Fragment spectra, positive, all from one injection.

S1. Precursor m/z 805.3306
[611.2502, 999] [612.2509, 410] [458.1743, 350][C26H24N3O5+] [773.3040, 267][C40H45N4O12+ loss of CH4O] [643.2735, 249] [357.1452, 221][C19H21N2O5+] [204.0677, 205][C11H10NO3+] [774.3008, 148] [490.1979, 141] [287.1373, 134][C11H19N4O5+] [325.1170, 132][C13H17N4O6+] [487.1691, 127][C19H27N4O11+] [805.3295, 125][precursor] [446.1750, 122][C25H24N3O5+] [459.1751, 105] [269.1303, 98][C16H17N2O2+] [166.0855, 98] [644.2793, 96]
Annotation: Formula C41H48N4O13, ion [M+H]+. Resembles Ep-PxB-5 (C=CC1=C(C)C(=Cc2[nH]c(C3c4[nH]c(Cc5[nH]c(C=O)c(C)c5CCOC5OC(CO)C(O)C(O)C5O)c(C)c4C(=O)C3C(=O)OC)c(CCC(=O)O)c2C)NC1=O) but not peak for peak; possibly an isomer. tR 301 s.

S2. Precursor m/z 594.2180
[135.0446, 999][C8H7O2+] [367.1000, 429] [203.0710, 259][C12H11O3+] [233.0813, 101][C13H13O4+] [136.0476, 81] [187.0612, 74][C8H11O5+] [173.0599, 71][C11H9O2+] [215.0715, 56][C13H11O3+] [127.0401, 39] [204.0736, 36] [109.0285, 31] [162.0310, 23] [401.0790, 21]
Annotation: C28H36NO13+; most likely C28H32O13 as [M+NH4]+. No structure assigned. Confidence 0.91. tR 317 s.

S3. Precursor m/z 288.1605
[135.0450, 999][C8H7O2+ methylenedioxybenzyl or methoxybenzoyl] [138.0923, 300][C8H12NO+ from *C=CC(=O)N1CCCCC1] [288.1605, 285][precursor] [136.0483, 82] [153.1157, 36] [161.0606, 26][C10H9O2+] [152.1077, 25][C9H14NO+ from *CC=CC(=O)N1CCCCC1] [139.0952, 22]
Annotation: C17H21NO3, seen as [M+H]+. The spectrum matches Piperanine, O=C(C=CCCc1ccc2c(c1)OCO2)N1CCCCC1 (MSI level 2). tR 358 s.

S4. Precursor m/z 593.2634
[308.1270, 999][C17H19NNaO3+] [309.1301, 179] [326.1370, 102][C17H21NNaO4+] [327.1385, 21]
Annotation: Ion formula C34H38N2NaO6+; adduct and structure open. Confidence 0.96. tR 362 s.

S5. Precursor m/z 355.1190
[185.0601, 999][C12H9O2+] [153.0555, 709][C8H9O3+] [235.0768, 606][C16H11O2+] [293.0829, 483][C18H13O4+ loss of C2H6O2] [278.0583, 457][C17H10O4+•] [247.0759, 406][C17H11O2+] [305.0828, 405][C19H13O4+ loss of CH6O2] [139.0396, 329][C7H7O3+] [263.0726, 314][C17H11O3+ loss of C3H8O3] [187.0760, 306][C12H11O2+] [275.0718, 266][C18H11O3+ loss of C2H8O3] [277.0885, 248][C18H13O3+ loss of C2H6O3] [219.0825, 225][C16H11O+] [151.0396, 212][C8H7O3+] [337.1109, 198][C20H17O5+ loss of H2O] [186.0658, 193] [135.0441, 193][C8H7O2+] [253.0504, 192][C15H9O4+]
Annotation: Ion formula C20H19O6+; adduct and structure open. Confidence 0.99. tR 271 s.

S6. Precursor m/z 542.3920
[213.1602, 999][C11H21N2O2+] [185.1655, 819][C10H21N2O+] [312.2289, 436][C16H30N3O3+] [171.1506, 260][C9H19N2O+] [199.1450, 236][C10H19N2O2+] [231.1717, 204][C11H23N2O3+] [214.1636, 127] [293.0386, 104] [86.0975, 102][C5H12N+] [313.2317, 84] [330.2386, 64] [186.1694, 60] [411.2993, 58][C21H39N4O4+] [72.0818, 52][C4H10N+] [267.2085, 41][C15H27N2O2+] [200.1496, 32] [232.1766, 29] [412.2970, 24]
Annotation: C27H52N5O6+; most likely C27H51N5O6 as [M+H]+. No structure assigned. Confidence 0.96. tR 260 s.

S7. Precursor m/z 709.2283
[173.0608, 999][C11H9O2+] [135.0450, 518][C8H7O2+] [203.0713, 324][C12H11O3+] [185.0609, 265][C12H9O2+] [233.0819, 255][C13H13O4+] [307.0978, 134][C19H15O4+] [174.0641, 132] [337.1078, 123][C20H17O5+] [187.0765, 122][C12H11O2+] [145.0660, 95][C10H9O+] [319.0980, 77][C20H15O4+] [289.0872, 73][C19H13O3+] [151.0398, 68][C8H7O3+] [215.0715, 58][C13H11O3+] [161.0606, 54][C10H9O2+] [267.0657, 54][C16H11O4+] [143.0499, 50][C10H7O+] [204.0746, 45]
Annotation: Ion formula C40H37O12+; adduct and structure open. Confidence 1.00. tR 378 s.
Structure candidates for C20H18O6 [2M+H]+, most likely first: Sesamin, c1cc2c(cc1C1OCC3C(c4ccc5c(c4)OCO5)OCC13)OCO2 0.30; other 0.70

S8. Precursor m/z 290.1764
[137.0607, 999][C8H9O2+] [138.0918, 225][C8H12NO+] [290.1775, 219][precursor] [138.0635, 75] [154.1225, 72] [153.1154, 56] [122.0344, 40] [271.0345, 28]
Annotation: Ion formula C17H24NO3+; adduct and structure open. Class: Phenols. Confidence 0.99. tR 310 s.

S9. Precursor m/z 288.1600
[203.0719, 999][C12H11O3+ loss of C5H11N] [137.0604, 395][C8H9O2+] [171.0453, 208][C11H7O2+] [143.0507, 188][C10H7O+] [115.0553, 135][C9H7+] [175.0777, 90] [160.0530, 88] [204.0749, 80] [288.1606, 78][precursor] [188.0433, 66] [152.1068, 63] [201.0580, 49] [161.0582, 43] [147.0809, 38] [144.0533, 35] [112.0772, 33] [172.0503, 29] [135.0436, 27]
Annotation: Ion formula C17H22NO3+; adduct and structure open. Class: Phenols. Confidence 1.00. tR 319 s.

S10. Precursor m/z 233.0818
[173.0609, 999][C11H9O2+ loss of C2H4O2] [135.0449, 922][C8H7O2+ loss of C5H6O2] [185.0607, 760][C12H9O2+ loss of CH4O2] [115.0549, 591][C9H7+] [143.0501, 488][C10H7O+ loss of C3H6O3] [129.0707, 426][C10H9+] [128.0630, 266][C10H8+•] [186.0675, 234] [157.0656, 212][C11H9O+ loss of C2H4O3] [155.0579, 153] [145.0654, 131][C10H9O+ loss of C3H4O3] [187.0762, 119][C12H11O2+ loss of CH2O2] [156.0579, 111][C11H8O+•] [174.0626, 99] [117.0703, 93][C9H9+] [172.0528, 66] [136.0483, 58] [130.0748, 40]
Annotation: Ion formula C13H13O4+; adduct and structure open. Class: Benzodioxoles. Confidence 1.00. tR 270 s.

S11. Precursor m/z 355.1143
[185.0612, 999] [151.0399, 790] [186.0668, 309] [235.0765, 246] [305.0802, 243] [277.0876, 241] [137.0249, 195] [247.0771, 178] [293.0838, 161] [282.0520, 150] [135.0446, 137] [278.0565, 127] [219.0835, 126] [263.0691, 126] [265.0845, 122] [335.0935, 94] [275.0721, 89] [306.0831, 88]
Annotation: Unassigned. tR 292 s.

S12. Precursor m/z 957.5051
[455.3525, 999][C30H47O3+] [456.3563, 310] [473.3630, 307][C30H49O4+] [437.3424, 191][C30H45O2+] [474.3656, 106] [631.3835, 73] [438.3448, 57] [457.3600, 51] [649.3950, 50][C36H57O10+] [613.3724, 30] [632.3881, 28] [147.0660, 26] [129.0553, 25] [141.0195, 21] [650.3974, 21] [439.3532, 21]
Annotation: C48H77O19+; most likely C48H76O19 as [M+H]+. No structure assigned. Confidence 0.98. tR 307 s.

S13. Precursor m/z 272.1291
[201.0557, 999][C12H9O3+ from *C(=O)C=CC=Cc1ccc2c(c1)OCO2] [135.0450, 552][C8H7O2+] [143.0501, 323][C10H7O+] [115.0550, 286][C9H7+] [171.0452, 251][C11H7O2+] [272.1287, 128][precursor] [173.0609, 106][C11H9O2+ from *C=CC=Cc1ccc2c(c1)OCO2] [202.0582, 92] [159.0451, 80][C10H7O2+] [136.0484, 39] [137.0848, 35] [172.0500, 27] [144.0525, 27] [116.0585, 26] [98.0615, 25][C5H8NO+ from *C(=O)N1CCCC1]
Annotation: Level 2: Piperyline | C16H17NO3 | [M+H]+ | O=C(C=CC=Cc1ccc2c(c1)OCO2)N1CCCC1. tR 335 s.

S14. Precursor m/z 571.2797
[286.1449, 999][C17H20NO3+] [201.0557, 192][C12H9O3+] [287.1485, 191] [202.0593, 24]
Annotation: Ion formula C34H39N2O6+; adduct and structure open. Class: Benzodioxoles. Confidence 1.00. tR 362 s.

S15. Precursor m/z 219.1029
[174.0685, 999][C11H10O2+•] [129.0705, 897][C10H9+ loss of C3H6O3] [158.0727, 606][C11H10O+•] [141.0706, 548][C11H9+ loss of C2H6O3] [128.0632, 341][C10H8+•] [145.0663, 295][C10H9O+ loss of C3H6O2] [173.0615, 289][C11H9O2+ loss of C2H6O] [157.0651, 289][C11H9O+ loss of C2H6O2] [131.0868, 287][C10H11+ loss of C3H4O3] [189.0930, 270][C12H13O2+ loss of CH2O] [175.0741, 240] [115.0563, 235] [131.0517, 214] [186.0668, 212] [201.0925, 190][C13H13O2+ loss of H2O] [159.0454, 164][C10H7O2+ loss of C3H8O] [155.0619, 145] [159.0811, 141][C11H11O+ loss of C2H4O2]
Annotation: Ion formula C13H15O3+; adduct and structure open. Confidence 1.00. tR 259 s.

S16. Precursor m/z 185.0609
[185.0610, 999][precursor] [127.0546, 712][C10H7+ loss of C2H2O2] [155.0593, 611] [128.0622, 372][C10H8+•] [129.0699, 192][C10H9+ loss of C2O2] [145.0660, 184] [126.0458, 126] [156.0576, 104][C11H8O+•] [115.0542, 71][C9H7+ loss of C3H2O2] [129.0433, 60] [105.0465, 53] [95.0512, 35] [103.0549, 33][C8H7+ loss of C4H2O2]
Annotation: Ion formula C12H9O2+; adduct and structure open. May be an in-source fragment. Confidence 1.00. May be an in-source fragment of S10. tR 273 s.

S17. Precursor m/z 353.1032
[185.0608, 999][C12H9O2+] [151.0394, 775][C8H7O3+] [305.0826, 297][C19H13O4+ loss of CH4O2] [186.0664, 263] [293.0813, 220][C18H13O4+ loss of C2H4O2] [277.0879, 213][C18H13O3+ loss of C2H4O3] [278.0583, 171][C17H10O4+•] [335.0930, 167][C20H15O5+ loss of H2O] [247.0759, 165][C17H11O2+] [235.0764, 161][C16H11O2+] [137.0245, 156] [263.0718, 148][C17H11O3+ loss of C3H6O3] [219.0826, 132][C16H11O+] [282.0525, 129][C16H10O5+•] [265.0872, 106][C17H13O3+ loss of C3H4O3] [275.0728, 96][C18H11O3+ loss of C2H6O3] [187.0745, 90] [173.0611, 77][C11H9O2+]
Annotation: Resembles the [M+H-H2O]+ spectrum of Sesamin (c1cc2c(cc1C1OCC3C(c4ccc5c(c4)OCO5)OCC13)OCO2, m/z 337.1071); the precursor differs by +O. (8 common, 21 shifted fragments) Ion formula C20H17O6+. Treat the relationship as a lead only. tR 394 s.

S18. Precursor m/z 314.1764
[131.0501, 999][C9H7O+] [161.0609, 241][C10H9O2+] [103.0554, 223][C8H7+] [138.0922, 209][C8H12NO+] [169.0657, 139][C12H9O+] [141.0710, 102][C11H9+] [314.1765, 90][precursor] [132.0536, 84] [227.0714, 76][C14H11O3+ loss of C5H13N] [135.0444, 60][C8H7O2+] [197.0616, 34] [199.0763, 32] [112.0771, 29] [153.1154, 29] [162.0656, 22]
Annotation: Ion formula C19H24NO3+; adduct and structure open. Class: Benzodioxoles. Confidence 1.00. tR 391 s.

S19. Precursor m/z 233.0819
[185.0606, 999][C12H9O2+ loss of CH4O2] [173.0608, 842][C11H9O2+ loss of C2H4O2] [143.0499, 796][C10H7O+ loss of C3H6O3] [115.0551, 694][C9H7+] [145.0658, 246][C10H9O+ loss of C3H4O3] [155.0592, 196] [117.0704, 103][C9H9+] [174.0639, 83] [186.0640, 81] [129.0702, 77][C10H9+] [144.0539, 74] [116.0574, 70] [172.0521, 57] [127.0549, 50][C10H7+] [135.0453, 48][C8H7O2+ loss of C5H6O2] [128.0625, 39] [157.0661, 33] [156.0623, 22]
Annotation: Ion formula C13H13O4+; adduct and structure open. Confidence 0.99. tR 378 s.

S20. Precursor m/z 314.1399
[177.0556, 999][C10H9O3+] [145.0286, 806][C9H5O2+] [121.0653, 667][C8H9O+ from *CCc1ccc(O)cc1] [149.0605, 172][C9H9O2+ from *C=Cc1ccc(O)c(OC)c1] [117.0344, 162][C8H5O+] [178.0588, 95] [103.0548, 79][C8H7+] [122.0695, 74] [146.0324, 71] [93.0710, 53][C7H9+] [314.1422, 41][precursor] [91.0557, 37][C7H7+ benzyl/tropylium] [105.0443, 23] [134.0370, 21]
Annotation: Putatively feruloyltyramine (C18H19NO4, [M+H]+): COc1cc(C=CC(O)=NCCc2ccc(O)cc2)ccc1O. tR 266 s.

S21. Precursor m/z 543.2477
[272.1293, 999][C16H18NO3+] [201.0566, 264][C12H9O3+] [273.1321, 210] [135.0448, 44][C8H7O2+] [202.0586, 29] [98.0600, 24]
Annotation: Ion formula C32H35N2O6+; adduct and structure open. Class: Benzodioxoles. Confidence 1.00. tR 337 s.

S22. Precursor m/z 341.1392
[137.0603, 999][C8H9O2+] [263.1079, 318][C18H15O2+ loss of C2H6O3] [270.0919, 273][C16H14O4+•] [291.1038, 263][C19H15O3+ loss of CH6O2] [255.0644, 245] [187.0760, 214][C12H11O2+] [231.0816, 212][C17H11O+] [219.0809, 197][C16H11O+] [248.0859, 187][C17H12O2+•] [276.0770, 144] [174.0701, 134] [211.0756, 130][C14H11O2+] [259.0836, 119] [271.0955, 116] [175.0796, 115] [323.1354, 107] [203.0842, 101] [247.0767, 101][C17H11O2+ loss of C3H10O3]
Annotation: Ion formula C20H21O5+; adduct and structure open. Confidence 1.00. tR 281 s.

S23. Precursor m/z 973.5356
[439.3581, 999][C30H47O2+] [421.3484, 602][C30H45O+] [440.3611, 325] [422.3489, 211] [615.3892, 152][C36H55O8+] [471.3852, 133][C31H51O3+] [381.3172, 128][C27H41O+] [147.0661, 127][C6H11O4+] [597.3787, 100][C36H53O7+] [129.0562, 86][C6H9O3+] [219.1757, 82][C15H23O+] [233.1918, 78][C16H25O+] [141.0193, 73][C6H5O4+] [287.2378, 72][C20H31O+] [217.1966, 70][C16H25+] [215.1801, 67][C16H23+] [203.1808, 65][C15H23+] [457.3664, 61]
Annotation: C49H81O19+; most likely C49H80O19 as [M+H]+. No structure assigned. Confidence 0.99. tR 329 s.

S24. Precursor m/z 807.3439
[613.2662, 999] [490.1977, 573] [775.3183, 565] [614.2702, 422] [337.1190, 302][C19H17N2O4+] [491.2026, 291] [652.2504, 266][C33H38N3O11+] [653.2571, 260] [776.3207, 256] [807.3429, 246][precursor] [522.2238, 231] [645.2913, 220][C34H45O12+] [684.2760, 212][C38H40N2O10+•] [357.1460, 199][C19H21N2O5+] [448.1881, 195][C25H26N3O5+] [325.1187, 191][C18H17N2O4+] [204.0667, 186][C11H10NO3+] [492.2122, 184][C21H34NO12+]
Annotation: C41H51N4O13+; most likely C41H50N4O13 as [M+H]+. No structure assigned. Class: Tetrapyrroles and derivatives. Confidence 0.93. tR 285 s.
Structure candidates for C41H50N4O13 [M+H]+, most likely first: C=CC1=C(C)C(Cc2[nH]c(C3c4[nH]c(Cc5[nH]c(C=O)c(C)c5CCOC5OC(CO)C(O)C(O)C5O)c(C)c4C(=O)C3C(=O)OC)c(CCC(=O)O)c2C)NC1=O 0.50; other 0.50

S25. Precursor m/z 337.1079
[135.0446, 999][C8H7O2+] [289.0869, 434][C19H13O3+ loss of CH4O2] [261.0914, 397][C18H13O2+ loss of C2H4O3] [231.0814, 348][C17H11O+] [266.0580, 328][C16H10O4+•] [185.0604, 314][C12H9O2+] [209.0615, 238][C14H9O2+] [203.0864, 224][C16H11+] [267.0648, 203] [249.0928, 158][C17H13O2+ loss of C3H4O3] [279.0663, 148][C17H11O4+ loss of C3H6O] [237.0547, 147][C15H9O3+] [259.0749, 138] [277.0871, 120][C18H13O3+ loss of C2H4O2] [215.0718, 118][C13H11O3+] [157.0662, 102][C11H9O+] [173.0609, 102][C11H9O2+] [247.0755, 100][C17H11O2+ loss of C3H6O3]
Annotation: Putatively Sesamin (C20H18O6, [M+H-H2O]+): c12ccc(C3OCC4C(c5ccc6c(c5)OCO6)OCC34)cc1OCO2. tR 377 s.

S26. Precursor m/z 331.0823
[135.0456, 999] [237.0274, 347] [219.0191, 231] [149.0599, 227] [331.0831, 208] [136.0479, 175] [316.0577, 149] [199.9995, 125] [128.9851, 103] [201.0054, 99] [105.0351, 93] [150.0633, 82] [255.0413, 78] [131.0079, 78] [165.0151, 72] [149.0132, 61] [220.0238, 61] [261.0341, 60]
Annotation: Unassigned. tR 289 s.

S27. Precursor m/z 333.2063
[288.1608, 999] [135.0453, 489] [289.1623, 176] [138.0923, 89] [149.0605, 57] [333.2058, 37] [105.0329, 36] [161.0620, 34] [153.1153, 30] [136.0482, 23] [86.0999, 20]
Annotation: No annotation. tR 359 s.

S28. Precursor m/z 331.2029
[201.0561, 999][C12H9O3+] [286.1451, 698][C17H20NO3+ loss of C2H7N] [135.0446, 197][C8H7O2+] [202.0581, 118] [143.0500, 79][C10H7O+] [171.0447, 70][C11H7O2+] [287.1483, 59] [173.0627, 49] [115.0538, 42] [151.1006, 27] [149.0602, 26] [112.0760, 25] [157.1022, 20]
Annotation: C19H27N2O3+; most likely C19H26N2O3 as [M+H]+. No structure assigned. Class: Benzodioxoles. Confidence 0.99. tR 367 s.

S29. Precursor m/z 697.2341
[135.0449, 999][C8H7O2+] [203.0715, 677][C12H11O3+] [233.0817, 661][C13H13O4+] [173.0603, 593][C11H9O2+] [215.0714, 425][C13H11O3+] [185.0605, 232][C12H9O2+] [187.0761, 163][C12H11O2+] [207.0659, 110][C11H11O4+] [234.0857, 95] [355.1182, 93][C20H19O6+] [204.0748, 89] [337.1086, 88][C20H17O5+] [325.1086, 87][C19H17O5+] [267.0874, 86][C13H15O6+] [153.0553, 82][C8H9O3+] [136.0480, 79] [174.0649, 61] [216.0744, 61]
Annotation: Ion formula C32H41O17+; adduct and structure open. Confidence 0.98. tR 272 s.

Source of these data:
Source given for the study: food metagenome
Mass spectrometer: maXis
Preparation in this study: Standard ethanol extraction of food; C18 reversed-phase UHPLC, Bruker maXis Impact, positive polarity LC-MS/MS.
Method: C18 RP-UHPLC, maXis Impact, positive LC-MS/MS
Extract: ethanol
Material: Hummus
Project: GFOP - Food - Plate13 complex
Repository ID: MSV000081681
